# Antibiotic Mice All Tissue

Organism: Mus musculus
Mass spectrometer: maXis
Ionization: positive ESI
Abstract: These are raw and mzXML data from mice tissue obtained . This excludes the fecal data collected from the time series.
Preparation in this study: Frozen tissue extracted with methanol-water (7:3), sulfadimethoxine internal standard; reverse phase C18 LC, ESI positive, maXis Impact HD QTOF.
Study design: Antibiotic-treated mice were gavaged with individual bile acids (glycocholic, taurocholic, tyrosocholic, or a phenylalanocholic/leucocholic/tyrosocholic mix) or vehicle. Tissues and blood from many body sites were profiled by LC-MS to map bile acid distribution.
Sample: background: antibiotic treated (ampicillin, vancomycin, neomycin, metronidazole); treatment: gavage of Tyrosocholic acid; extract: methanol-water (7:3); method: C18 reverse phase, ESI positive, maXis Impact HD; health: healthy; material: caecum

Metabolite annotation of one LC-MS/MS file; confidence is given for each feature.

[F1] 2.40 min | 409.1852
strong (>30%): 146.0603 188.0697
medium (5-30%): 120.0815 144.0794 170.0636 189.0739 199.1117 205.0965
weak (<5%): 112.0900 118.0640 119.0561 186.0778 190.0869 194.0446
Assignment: Likely formula C22H24N4O4 ([M+H]+, ion C22H25N4O4+). Estimated probability 0.89.
Assigned peaks: 205.0965: C11H13N2O2+; 199.1117: C14H15O+; 190.0869: C11H12NO2+; 188.0697: C11H10NO2+; 146.0603: C9H8NO+; 118.0640: C8H8N+

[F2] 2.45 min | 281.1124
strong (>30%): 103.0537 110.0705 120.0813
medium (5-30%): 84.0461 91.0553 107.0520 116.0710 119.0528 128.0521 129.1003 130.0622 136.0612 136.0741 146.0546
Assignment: Likely formula C13H16N2O5 ([M+H]+, ion C13H17N2O5+). Class: Carboxylic acids and derivatives. Estimated probability 0.94.
Assigned peaks: 116.0710: C5H10NO2+; 103.0537: C8H7+
Structure candidates for C13H16N2O5 [M+H]+, most likely first: H-phe-asp-oh, NC(Cc1ccccc1)C(=O)NC(CC(=O)O)C(=O)O: 0.40; Asp-Phe, NC(CC(=O)O)C(=O)NC(Cc1ccccc1)C(=O)O: 0.18; not listed: 0.42

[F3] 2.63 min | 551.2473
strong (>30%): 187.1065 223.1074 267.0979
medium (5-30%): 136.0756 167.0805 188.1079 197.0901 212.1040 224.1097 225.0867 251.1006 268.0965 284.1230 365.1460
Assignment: Likely formula C24H34N6O9 ([M+H]+, ion C24H35N6O9+). Estimated probability 0.95.
Assigned peaks: 284.1230: C12H18N3O5+; 268.0965: C16H14NO3+; 223.1074: C11H15N2O3+; 187.1065: C8H15N2O3+; 167.0805: C8H11N2O2+; 136.0756: C8H10NO+
Structure candidates for C24H34N6O9 [M+H]+, most likely first: CC(NC(=O)C1CCCN1C(=O)C(CC(N)=O)NC(=O)C(Cc1ccc(O)cc1)NC(=O)C(N)CO)C(=O)O (in silico): 0.22; not listed: 0.78

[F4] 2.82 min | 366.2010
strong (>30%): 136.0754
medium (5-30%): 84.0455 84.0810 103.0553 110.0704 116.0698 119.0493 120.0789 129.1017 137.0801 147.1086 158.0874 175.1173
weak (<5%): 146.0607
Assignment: Likely formula C18H27N3O5 ([M+H]+, ion C18H28N3O5+). Class: Carboxylic acids and derivatives. Estimated probability 0.91.
Assigned peaks: 136.0754: C8H10NO+; 129.1017: C6H13N2O+; 119.0493: C8H7O+; 116.0698: C5H10NO2+; 110.0704: C5H8N3+; 84.0810: C5H10N+
Structure candidates for C18H27N3O5 [M+H]+, most likely first: Tyr-Ala-Ile, CCC(C)C(NC(=O)C(C)NC(=O)C(N)Cc1ccc(O)cc1)C(=O)O: 0.08; Tyr-Ile-Ala, CCC(C)C(NC(=O)C(N)Cc1ccc(O)cc1)C(=O)NC(C)C(=O)O: 0.04; Tyr-Ala-Leu, CC(C)CC(NC(=O)C(C)NC(=O)C(N)Cc1ccc(O)cc1)C(=O)O: 0.04; not listed: 0.84

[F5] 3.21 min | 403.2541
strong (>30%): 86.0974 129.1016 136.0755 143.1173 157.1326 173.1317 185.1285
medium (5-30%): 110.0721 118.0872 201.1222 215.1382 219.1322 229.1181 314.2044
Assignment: Likely formula C18H34N4O6 ([M+H]+, ion C18H35N4O6+). Class: Polypeptides. Estimated probability 0.93.
Assigned peaks: 229.1181: C10H17N2O4+; 219.1322: C9H19N2O4+; 215.1382: C10H19N2O3+; 201.1222: C9H17N2O3+; 185.1285: C9H17N2O2+; 173.1317: C13H17+; 157.1326: C8H17N2O+; 143.1173: C7H15N2O+; 136.0755: C8H10NO+; 129.1016: C6H13N2O+
Structure candidates for C18H34N4O6 [M+H]+, most likely first: CC(C)CC(NC(=O)C(C)N)C(=O)NC(C(=O)NC(C(=O)O)C(C)C)C(C)O (in silico): 0.08; CCC(C)C(NC(=O)C(C)N)C(=O)NC(C(=O)NC(C(=O)O)C(C)C)C(C)O (in silico): 0.04; not listed: 0.88

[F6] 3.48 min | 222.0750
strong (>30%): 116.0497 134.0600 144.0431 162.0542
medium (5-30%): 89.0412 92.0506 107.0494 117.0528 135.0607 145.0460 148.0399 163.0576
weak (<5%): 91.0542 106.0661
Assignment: Likely formula C11H11NO4 ([M+H]+, ion C11H12NO4+). Estimated probability 0.99.
Assigned peaks: 162.0542: C9H8NO2+ loss of C2H4O2; 148.0399: C8H6NO2+ loss of C3H6O2; 144.0431: C9H6NO+ loss of C2H6O3; 134.0600: C8H8NO+ loss of C3H4O3; 116.0497: C8H6N+; 107.0494: C7H7O+
Structure candidates for C11H11NO4 [M+H]+, most likely first: 3,5-dihydroxy-3-(2-oxopropyl)-1H-indol-2-one, CC(=O)CC1(O)C(=O)Nc2ccc(O)cc21: 0.22; Methyl 5-hydroxyoxindole-3-acetate, COC(=O)CC1C(=O)Nc2ccc(O)cc21: 0.16; (7-hydroxy-2-oxo-3,4-dihydro-1H-quinolin-3-yl) acetate, CC(=O)OC1Cc2ccc(O)cc2NC1=O: 0.03; not listed: 0.59

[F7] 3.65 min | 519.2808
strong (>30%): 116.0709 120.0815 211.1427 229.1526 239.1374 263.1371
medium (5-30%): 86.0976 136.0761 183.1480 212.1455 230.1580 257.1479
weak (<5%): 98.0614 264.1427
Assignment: The ion is C26H39N4O7+. Estimated probability 0.91.
Assigned peaks: 263.1371: C14H19N2O3+; 257.1479: C12H21N2O4+; 239.1374: C12H19N2O3+; 211.1427: C11H19N2O2+; 183.1480: C10H19N2O+; 136.0761: C8H10NO+; 116.0709: C5H10NO2+

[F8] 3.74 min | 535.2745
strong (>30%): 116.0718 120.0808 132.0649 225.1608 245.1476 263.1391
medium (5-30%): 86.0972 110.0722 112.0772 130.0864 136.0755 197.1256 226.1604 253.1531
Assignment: The ion is C26H39N4O8+. Class: Polypeptides. Estimated probability 0.94.
Assigned peaks: 263.1391: C14H19N2O3+; 253.1531: C13H21N2O3+; 245.1476: C11H21N2O4+; 136.0755: C8H10NO+; 132.0649: C5H10NO3+; 130.0864: C6H12NO2+; 86.0972: C5H12N+

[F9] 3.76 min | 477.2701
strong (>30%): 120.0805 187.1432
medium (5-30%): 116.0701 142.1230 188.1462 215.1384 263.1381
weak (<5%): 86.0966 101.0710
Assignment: Likely formula C24H36N4O6 ([M+H]+, ion C24H37N4O6+). Class: Polypeptides. Estimated probability 0.98.
Assigned peaks: 263.1381: C14H19N2O3+; 215.1384: C10H19N2O3+; 187.1432: C9H19N2O2+; 142.1230: C8H16NO+; 116.0701: C5H10NO2+; 101.0710: C4H9N2O+
Structure candidates for C24H36N4O6 [M+H]+, most likely first: CCC(C)C(NC(=O)C(N)C(C)O)C(=O)NC(Cc1ccccc1)C(=O)N1CCCC1C(=O)O (in silico): 0.13; CC(C)CC(NC(=O)C(N)C(C)O)C(=O)NC(Cc1ccccc1)C(=O)N1CCCC1C(=O)O (in silico): 0.08; not listed: 0.79

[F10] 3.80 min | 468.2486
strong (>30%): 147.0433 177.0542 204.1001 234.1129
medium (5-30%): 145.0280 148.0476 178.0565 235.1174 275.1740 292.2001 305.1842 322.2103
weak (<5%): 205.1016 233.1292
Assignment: The ion is C26H34N3O5+. Estimated probability 1.00.
Assigned peaks: 322.2103: C17H28N3O3+; 305.1842: C17H25N2O3+; 292.2001: C16H26N3O2+; 275.1740: C16H23N2O2+; 234.1129: C13H16NO3+; 233.1292: C13H17N2O2+; 177.0542: C10H9O3+; 147.0433: C9H7O2+; 145.0280: C9H5O2+

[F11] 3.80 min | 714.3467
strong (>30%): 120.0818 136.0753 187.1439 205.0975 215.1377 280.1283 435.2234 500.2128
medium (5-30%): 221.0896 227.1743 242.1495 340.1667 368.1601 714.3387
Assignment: Likely formula C34H47N7O10 ([M+H]+, ion C34H48N7O10+). Estimated probability 0.94.
Assigned peaks: 714.3387: C34H48N7O10+ (precursor); 500.2128: C24H30N5O7+; 242.1495: C11H20N3O3+; 227.1743: C12H23N2O2+; 215.1377: C10H19N2O3+; 205.0975: C11H13N2O2+; 187.1439: C9H19N2O2+; 136.0753: C8H10NO+

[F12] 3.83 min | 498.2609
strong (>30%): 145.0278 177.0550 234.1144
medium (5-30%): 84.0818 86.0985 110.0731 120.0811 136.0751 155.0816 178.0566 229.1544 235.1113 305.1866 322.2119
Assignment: Likely formula C27H35N3O6 ([M+H]+, ion C27H36N3O6+). Estimated probability 0.93.
Assigned peaks: 322.2119: C17H28N3O3+; 305.1866: C17H25N2O3+; 235.1113: C17H15O+; 234.1144: C16H14N2+•; 229.1544: C11H21N2O3+; 177.0550: C10H9O3+; 155.0816: C7H11N2O2+; 145.0278: C9H5O2+; 136.0751: C8H10NO+
Structure candidates for C27H35N3O6 [M+H]+, most likely first: Di-feruloyl-spermidine, COc1cc(C=CC(=O)NCCCCNCCCNC(=O)C=Cc2ccc(O)c(OC)c2)ccc1O: 0.30; COc1cc(C=CC(=O)NCCCN(CCCCN)C(=O)C=Cc2ccc(O)c(OC)c2)ccc1O: 0.07; not listed: 0.63

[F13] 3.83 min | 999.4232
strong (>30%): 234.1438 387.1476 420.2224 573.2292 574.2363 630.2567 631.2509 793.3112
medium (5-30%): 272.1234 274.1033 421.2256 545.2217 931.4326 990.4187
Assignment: Not annotated.

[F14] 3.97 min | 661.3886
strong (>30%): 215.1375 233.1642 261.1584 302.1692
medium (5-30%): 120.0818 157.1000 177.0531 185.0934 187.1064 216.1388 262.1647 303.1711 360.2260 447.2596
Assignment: Likely formula C33H52N6O8 ([M+H]+, ion C33H53N6O8+). Class: Polypeptides. Estimated probability 0.95.
Assigned peaks: 447.2596: C23H35N4O5+; 302.1692: C13H24N3O5+; 261.1584: C15H21N2O2+; 233.1642: C14H21N2O+; 215.1375: C10H19N2O3+; 187.1064: C8H15N2O3+; 185.0934: C11H11N3+•; 157.1000: C12H13+
Structure candidates for C33H52N6O8 [M+H]+, most likely first: CC(C)CC(NC(=O)C(N)Cc1ccccc1)C(=O)NC(C(=O)NC(CO)C(=O)N1CCCC1C(=O)NC(C(=O)O)C(C)C)C(C)C (in silico): 0.09; CCC(C)C(NC(=O)C(N)Cc1ccccc1)C(=O)NC(C(=O)NC(CO)C(=O)N1CCCC1C(=O)NC(C(=O)O)C(C)C)C(C)C (in silico): 0.05; not listed: 0.86

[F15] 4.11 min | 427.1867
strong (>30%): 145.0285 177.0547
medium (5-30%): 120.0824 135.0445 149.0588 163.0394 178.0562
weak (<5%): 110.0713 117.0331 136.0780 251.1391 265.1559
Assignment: Likely formula C23H26N2O6 ([M+H]+, ion C23H27N2O6+). Estimated probability 0.97.
Assigned peaks: 251.1391: C13H19N2O3+; 177.0547: C10H9O3+; 163.0394: C9H7O3+; 149.0588: C9H9O2+; 145.0285: C9H5O2+; 135.0445: C8H7O2+
Structure candidates for C23H26N2O6 [M+H]+, most likely first: COc1cc(C=CC(=O)NCCCCNC(=O)C=Cc2ccc(O)c(O)c2)ccc1O (in silico): 0.20; not listed: 0.80

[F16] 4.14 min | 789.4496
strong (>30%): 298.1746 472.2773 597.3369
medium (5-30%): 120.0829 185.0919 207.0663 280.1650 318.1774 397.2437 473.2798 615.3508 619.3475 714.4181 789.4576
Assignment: Likely formula C38H60N8O10 ([M+H]+, ion C38H61N8O10+). Class: Polypeptides. Estimated probability 0.92.
Assigned peaks: 789.4576: C38H61N8O10+ (precursor); 714.4181: C36H56N7O8+ loss of C2H5NO2; 318.1774: C12H24N5O5+; 298.1746: C14H24N3O4+; 280.1650: C14H22N3O3+; 207.0663: C12H7N4+; 185.0919: C8H13N2O3+

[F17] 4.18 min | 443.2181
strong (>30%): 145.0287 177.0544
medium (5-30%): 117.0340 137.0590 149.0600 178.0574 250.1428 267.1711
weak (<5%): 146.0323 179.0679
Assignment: The ion is C24H31N2O6+. Class: Cinnamic acids and derivatives. Estimated probability 0.95.
Assigned peaks: 267.1711: C14H23N2O3+; 250.1428: C14H20NO3+; 177.0544: C10H9O3+; 149.0600: C9H9O2+; 145.0287: C9H5O2+; 137.0590: C8H9O2+; 117.0340: C8H5O+

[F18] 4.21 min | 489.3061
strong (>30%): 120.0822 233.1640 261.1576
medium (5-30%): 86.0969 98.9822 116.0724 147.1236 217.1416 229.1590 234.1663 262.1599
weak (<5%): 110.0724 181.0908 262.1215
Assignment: Likely formula C26H40N4O5 ([M+H]+, ion C26H41N4O5+). Class: Polypeptides. Estimated probability 0.95.
Assigned peaks: 262.1215: C18H16NO+; 261.1576: C15H21N2O2+; 233.1640: C14H21N2O+; 229.1590: C16H21O+; 147.1236: C5H15N4O+; 86.0969: C5H12N+

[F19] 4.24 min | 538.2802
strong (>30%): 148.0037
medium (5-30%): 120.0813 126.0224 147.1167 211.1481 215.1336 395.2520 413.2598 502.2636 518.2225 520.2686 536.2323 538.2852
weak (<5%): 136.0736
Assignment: The ion is C26H45NNaO7S+. Class: Steroids and steroid derivatives. Estimated probability 0.99.
Assigned peaks: 538.2852: C26H45NNaO7S+ (precursor); 520.2686: C26H43NNaO6S+ loss of H2O; 148.0037: C2H7NNaO3S+; 147.1167: C11H15+; 136.0736: C6H11NNaO+; 126.0224: C2H8NO3S+

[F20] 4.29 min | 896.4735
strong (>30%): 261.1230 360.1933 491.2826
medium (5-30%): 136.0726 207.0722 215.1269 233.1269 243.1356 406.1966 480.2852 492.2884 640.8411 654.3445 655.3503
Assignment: Not annotated.

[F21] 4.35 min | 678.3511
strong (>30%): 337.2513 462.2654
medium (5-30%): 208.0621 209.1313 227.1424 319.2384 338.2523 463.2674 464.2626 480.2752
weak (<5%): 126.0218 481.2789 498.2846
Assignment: Likely formula C32H55NO12S ([M+H]+, ion C32H56NO12S+). Class: Steroids and steroid derivatives. Estimated probability 0.95.
Assigned peaks: 464.2626: C25H38NO7+; 337.2513: C24H33O+; 227.1424: C16H19O+; 209.1313: C16H17+; 208.0621: C7H14NO4S+; 126.0218: C2H8NO3S+
Structure candidates for C32H55NO12S [M+H]+, most likely first: CC(CCC(=O)NCCS(=O)(=O)O)C1CCC2C3C(O)CC4CC(OC5OC(CO)C(O)C(O)C5O)CCC4(C)C3CC(O)C12C: 0.43; not listed: 0.57

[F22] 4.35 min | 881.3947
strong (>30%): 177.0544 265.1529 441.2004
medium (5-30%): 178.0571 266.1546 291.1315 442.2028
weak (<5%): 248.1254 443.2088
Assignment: The ion is C48H57N4O12+. Estimated probability 0.97.
Assigned peaks: 441.2004: C24H29N2O6+; 291.1315: C15H19N2O4+; 265.1529: C14H21N2O3+; 177.0544: C10H9O3+

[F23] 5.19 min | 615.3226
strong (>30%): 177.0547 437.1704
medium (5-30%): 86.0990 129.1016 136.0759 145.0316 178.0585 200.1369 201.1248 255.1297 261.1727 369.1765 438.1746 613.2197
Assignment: Unassigned.

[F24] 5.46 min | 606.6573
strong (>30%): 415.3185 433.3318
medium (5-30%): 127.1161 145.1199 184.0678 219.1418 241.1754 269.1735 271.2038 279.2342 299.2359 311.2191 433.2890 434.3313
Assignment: Unknown.

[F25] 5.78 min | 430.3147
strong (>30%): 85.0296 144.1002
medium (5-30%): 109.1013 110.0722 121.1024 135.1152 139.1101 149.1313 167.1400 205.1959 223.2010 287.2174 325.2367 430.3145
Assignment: CAR 16:1;O2, C23H43NO6, [M+H]+; acylcarnitine by its class-specific fragments. Only the carbons, unsaturation and extra oxygens of the chain are known.
Assigned peaks: 430.3145: C23H44NO6+ (precursor); 325.2367: C19H33O4+; 149.1313: C11H17+; 109.1013: C8H13+

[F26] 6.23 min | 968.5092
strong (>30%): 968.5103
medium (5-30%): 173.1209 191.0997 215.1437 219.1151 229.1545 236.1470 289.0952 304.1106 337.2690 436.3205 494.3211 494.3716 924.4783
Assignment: Unassigned.

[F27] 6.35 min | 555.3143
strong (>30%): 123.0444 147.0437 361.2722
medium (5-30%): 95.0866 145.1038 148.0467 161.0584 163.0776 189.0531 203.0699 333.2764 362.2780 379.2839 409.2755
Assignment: Likely formula C29H46O10 ([M+H]+, ion C29H47O10+). Estimated probability 0.90.
Assigned peaks: 379.2839: C23H39O4+; 361.2722: C23H37O3+; 333.2764: C22H37O2+; 203.0699: C12H11O3+; 189.0531: C11H9O3+; 161.0584: C10H9O2+; 147.0437: C9H7O2+; 123.0444: C7H7O2+

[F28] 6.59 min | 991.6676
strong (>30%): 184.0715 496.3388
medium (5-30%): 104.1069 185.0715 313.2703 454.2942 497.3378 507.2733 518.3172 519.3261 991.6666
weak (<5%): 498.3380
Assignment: The ion is C48H101N2O14P2+. Class: Glycerophospholipids. Estimated probability 0.98.
Assigned peaks: 991.6666: C48H101N2O14P2+ (precursor); 184.0715: C9H12O4+•; 104.1069: C5H14NO+

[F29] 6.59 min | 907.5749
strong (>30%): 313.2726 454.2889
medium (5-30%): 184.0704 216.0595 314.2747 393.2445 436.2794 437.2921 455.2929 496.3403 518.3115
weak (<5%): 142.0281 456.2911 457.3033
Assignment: The ion is C42H89N2O14P2+. Estimated probability 1.00.
Assigned peaks: 436.2794: C21H43NO6P+; 313.2726: C19H37O3+

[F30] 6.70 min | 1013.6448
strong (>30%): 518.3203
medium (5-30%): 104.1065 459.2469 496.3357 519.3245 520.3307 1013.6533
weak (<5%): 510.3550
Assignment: The ion is C48H100N2NaO14P2+. Class: Glycerophospholipids. Estimated probability 0.99.
Assigned peaks: 1013.6533: C48H100N2NaO14P2+ (precursor); 104.1065: C5H14NO+

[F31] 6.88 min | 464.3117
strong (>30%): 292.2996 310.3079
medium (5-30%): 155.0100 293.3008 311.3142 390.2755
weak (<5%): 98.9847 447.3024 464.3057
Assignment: Likely formula C23H46NO6P ([M+H]+, ion C23H47NO6P+). Estimated probability 0.97.
Assigned peaks: 390.2755: C20H41NO4P+ loss of C3H6O2; 310.3079: C20H40NO+; 292.2996: C20H38N+; 155.0100: C3H8O5P+; 98.9847: H4O4P+
Structure candidates for C23H46NO6P [M+H]+, most likely first: CCCCCC=CCC=CCCCCCCCCNCCOP(=O)(O)OCC(O)CO (in silico): 0.14; not listed: 0.86

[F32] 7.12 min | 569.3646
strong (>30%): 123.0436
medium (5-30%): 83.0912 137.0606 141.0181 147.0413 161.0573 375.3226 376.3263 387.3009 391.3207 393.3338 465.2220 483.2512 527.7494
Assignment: Not annotated.

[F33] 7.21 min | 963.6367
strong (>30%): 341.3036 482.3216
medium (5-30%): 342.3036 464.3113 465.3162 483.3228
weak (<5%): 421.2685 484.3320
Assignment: The ion is C46H97N2O14P2+. Class: Glycerophospholipids. Estimated probability 0.95.
Assigned peaks: 482.3216: C23H49NO7P+; 464.3113: C23H47NO6P+; 341.3036: C21H41O3+
